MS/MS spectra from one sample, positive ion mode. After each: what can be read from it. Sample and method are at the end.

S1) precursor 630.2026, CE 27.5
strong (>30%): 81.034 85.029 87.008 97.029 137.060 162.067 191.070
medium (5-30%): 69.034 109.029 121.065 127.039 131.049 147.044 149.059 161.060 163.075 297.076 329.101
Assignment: Likely formula C27H32O16 ([M+NH4]+, ion C27H36NO16+).
Fragment ions: 69.034 = C4H5O+ | 81.034 = C5H5O+ | 85.029 = C4H5O2+ | 87.008 = C3H3O3+ | 97.029 = C5H5O2+ | 109.029 = C6H5O2+ | 121.065 = C8H9O+ | 127.039 = C6H7O3+ | 131.049 = C9H7O+ | 137.060 = C8H9O2+ | 147.044 = C9H7O2+ | 149.059 = C9H9O2+ | 161.060 = C10H9O2+ | 162.067 = C10H10O2+• | 163.075 = C10H11O2+ | 191.070 = C11H11O3+ | 297.076 = C17H13O5+

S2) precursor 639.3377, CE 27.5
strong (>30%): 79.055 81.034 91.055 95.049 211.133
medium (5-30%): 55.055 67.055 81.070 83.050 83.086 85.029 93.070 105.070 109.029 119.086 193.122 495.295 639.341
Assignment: Ion formula probably C33H51O12+.
Fragment ions: 55.055 = C4H7+ | 67.055 = C5H7+ | 79.055 = C6H7+ | 81.034 = C5H5O+ | 81.070 = C6H9+ | 83.050 = C5H7O+ | 83.086 = C6H11+ | 85.029 = C4H5O2+ | 91.055 = C7H7+ | 93.070 = C7H9+ | 95.049 = C6H7O+ | 105.070 = C8H9+ | 109.029 = C6H5O2+ | 119.086 = C9H11+ | 193.122 = C12H17O2+ | 211.133 = C12H19O3+ | 495.295 = C27H43O8+ loss of C6H8O4 | 639.341 = precursor

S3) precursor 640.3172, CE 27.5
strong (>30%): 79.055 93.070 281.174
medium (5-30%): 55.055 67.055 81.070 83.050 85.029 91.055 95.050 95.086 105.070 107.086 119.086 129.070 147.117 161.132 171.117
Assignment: Likely formula C28H46O15 ([M+NH4]+, ion C28H50NO15+).
Fragment ions: 55.055 = C4H7+ | 67.055 = C5H7+ | 79.055 = C6H7+ | 81.070 = C6H9+ | 83.050 = C5H7O+ | 85.029 = C4H5O2+ | 91.055 = C7H7+ | 93.070 = C7H9+ | 95.050 = C6H7O+ | 95.086 = C7H11+ | 105.070 = C8H9+ | 107.086 = C8H11+ | 119.086 = C9H11+ | 129.070 = C10H9+ | 147.117 = C11H15+ | 161.132 = C12H17+ | 171.117 = C13H15+ | 281.174 = C16H25O4+

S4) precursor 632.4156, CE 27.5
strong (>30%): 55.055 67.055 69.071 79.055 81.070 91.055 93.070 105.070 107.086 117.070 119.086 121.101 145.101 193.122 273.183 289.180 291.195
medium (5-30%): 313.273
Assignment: Likely formula C36H54O8 ([M+NH4]+, ion C36H58NO8+).
Fragment ions: 55.055 = C4H7+ | 67.055 = C5H7+ | 69.071 = C5H9+ | 79.055 = C6H7+ | 81.070 = C6H9+ | 91.055 = C7H7+ | 93.070 = C7H9+ | 105.070 = C8H9+ | 107.086 = C8H11+ | 117.070 = C9H9+ | 119.086 = C9H11+ | 121.101 = C9H13+ | 145.101 = C11H13+ | 193.122 = C12H17O2+ | 289.180 = C18H25O3+ | 291.195 = C18H27O3+ | 313.273 = C19H37O3+

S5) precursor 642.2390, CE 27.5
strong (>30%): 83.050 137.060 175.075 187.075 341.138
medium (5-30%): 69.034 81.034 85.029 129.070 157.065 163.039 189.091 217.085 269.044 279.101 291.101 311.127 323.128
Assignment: Likely formula C29H36O15 ([M+NH4]+, ion C29H40NO15+).
Fragment ions: 69.034 = C4H5O+ | 81.034 = C5H5O+ | 83.050 = C5H7O+ | 85.029 = C4H5O2+ | 129.070 = C10H9+ | 137.060 = C8H9O2+ | 157.065 = C11H9O+ | 163.039 = C9H7O3+ | 175.075 = C11H11O2+ | 187.075 = C12H11O2+ | 189.091 = C12H13O2+ | 217.085 = C13H13O3+ | 269.044 = C15H9O5+ | 279.101 = C18H15O3+ | 291.101 = C19H15O3+ | 311.127 = C19H19O4+ | 323.128 = C20H19O4+ | 341.138 = C20H21O5+

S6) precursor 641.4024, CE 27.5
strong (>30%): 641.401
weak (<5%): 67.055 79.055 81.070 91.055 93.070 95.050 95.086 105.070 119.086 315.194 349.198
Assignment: Likely formula C36H58O8 ([M+Na]+, ion C36H58NaO8+).
Fragment ions: 67.055 = C5H7+ | 79.055 = C6H7+ | 81.070 = C6H9+ | 91.055 = C7H7+ | 93.070 = C7H9+ | 95.050 = C6H7O+ | 95.086 = C7H11+ | 105.070 = C8H9+ | 119.086 = C9H11+ | 315.194 = C18H28NaO3+ | 349.198 = C18H30NaO5+ | 641.401 = precursor

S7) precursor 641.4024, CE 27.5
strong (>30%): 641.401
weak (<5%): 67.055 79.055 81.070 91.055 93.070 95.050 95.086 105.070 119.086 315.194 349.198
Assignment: Likely formula C36H58O8 ([M+Na]+, ion C36H58NaO8+).
Fragment ions: 67.055 = C5H7+ | 79.055 = C6H7+ | 81.070 = C6H9+ | 91.055 = C7H7+ | 93.070 = C7H9+ | 95.050 = C6H7O+ | 95.086 = C7H11+ | 105.070 = C8H9+ | 119.086 = C9H11+ | 315.194 = C18H28NaO3+ | 349.198 = C18H30NaO5+ | 641.401 = precursor

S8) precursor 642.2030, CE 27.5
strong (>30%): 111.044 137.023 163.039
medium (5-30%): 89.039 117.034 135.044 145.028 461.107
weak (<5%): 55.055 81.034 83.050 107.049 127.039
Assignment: Likely formula C28H32O16 ([M+NH4]+, ion C28H36NO16+).
Fragment ions: 89.039 = C7H5+ | 111.044 = C6H7O2+ | 117.034 = C8H5O+ | 135.044 = C8H7O2+ | 137.023 = C7H5O3+ | 145.028 = C9H5O2+ | 163.039 = C9H7O3+ | 461.107 = C22H21O11+ loss of C6H15NO5

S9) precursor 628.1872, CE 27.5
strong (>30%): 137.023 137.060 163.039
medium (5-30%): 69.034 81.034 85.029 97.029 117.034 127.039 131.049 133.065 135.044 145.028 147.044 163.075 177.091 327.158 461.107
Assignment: Likely formula C27H30O16 ([M+NH4]+, ion C27H34NO16+).
Fragment ions: 69.034 = C4H5O+ | 81.034 = C5H5O+ | 85.029 = C4H5O2+ | 97.029 = C5H5O2+ | 117.034 = C8H5O+ | 127.039 = C6H7O3+ | 131.049 = C9H7O+ | 133.065 = C9H9O+ | 135.044 = C8H7O2+ | 137.023 = C7H5O3+ | 137.060 = C8H9O2+ | 145.028 = C9H5O2+ | 147.044 = C9H7O2+ | 163.039 = C9H7O3+ | 163.075 = C10H11O2+ | 177.091 = C11H13O2+ | 327.158 = C20H23O4+ | 461.107 = C22H21O11+ loss of C5H13NO5

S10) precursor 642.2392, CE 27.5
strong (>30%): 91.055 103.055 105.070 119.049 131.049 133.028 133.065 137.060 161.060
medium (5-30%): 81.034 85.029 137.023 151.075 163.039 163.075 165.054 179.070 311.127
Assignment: Likely formula C29H36O15 ([M+NH4]+, ion C29H40NO15+).
Fragment ions: 81.034 = C5H5O+ | 85.029 = C4H5O2+ | 91.055 = C7H7+ | 103.055 = C8H7+ | 105.070 = C8H9+ | 119.049 = C8H7O+ | 131.049 = C9H7O+ | 133.028 = C8H5O2+ | 133.065 = C9H9O+ | 137.023 = C7H5O3+ | 137.060 = C8H9O2+ | 151.075 = C9H11O2+ | 161.060 = C10H9O2+ | 163.039 = C9H7O3+ | 163.075 = C10H11O2+ | 165.054 = C9H9O3+ | 179.070 = C10H11O3+ | 311.127 = C19H19O4+

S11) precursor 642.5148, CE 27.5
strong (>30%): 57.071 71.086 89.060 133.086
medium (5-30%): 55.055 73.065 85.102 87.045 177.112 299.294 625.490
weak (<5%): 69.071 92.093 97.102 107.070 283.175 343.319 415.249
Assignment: Likely formula C33H68O10 ([M+NH4]+, ion C33H72NO10+). Class: Organooxygen compounds.
Possible structures for C33H68O10 [M+NH4]+ (probability): 30% CCCCCCCCCCCCCCCOCCOCCOCCOCCOCCOCCOCCOCCOCCO | 70% none of these
Fragment ions: 55.055 = C4H7+ | 57.071 = C4H9+ | 69.071 = C5H9+ | 71.086 = C5H11+ | 73.065 = C4H9O+ | 85.102 = C6H13+ | 87.045 = C4H7O2+ | 89.060 = C4H9O2+ | 133.086 = C6H13O3+ | 177.112 = C8H17O4+ | 299.294 = C19H39O2+ | 625.490 = C33H69O10+ loss of NH3

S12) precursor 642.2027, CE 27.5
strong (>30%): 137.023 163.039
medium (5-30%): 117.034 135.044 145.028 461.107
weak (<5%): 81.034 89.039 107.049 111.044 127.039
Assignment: Likely formula C28H32O16 ([M+NH4]+, ion C28H36NO16+).
Fragment ions: 89.039 = C7H5+ | 117.034 = C8H5O+ | 135.044 = C8H7O2+ | 137.023 = C7H5O3+ | 145.028 = C9H5O2+ | 163.039 = C9H7O3+ | 461.107 = C22H21O11+ loss of C6H15NO5

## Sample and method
Source given for the study: Alsophila spinulosa
Acquired on: Q Exactive
Data set: Reference metabolome of Alsophila spinulosa, several tissues, redundant spectra removed
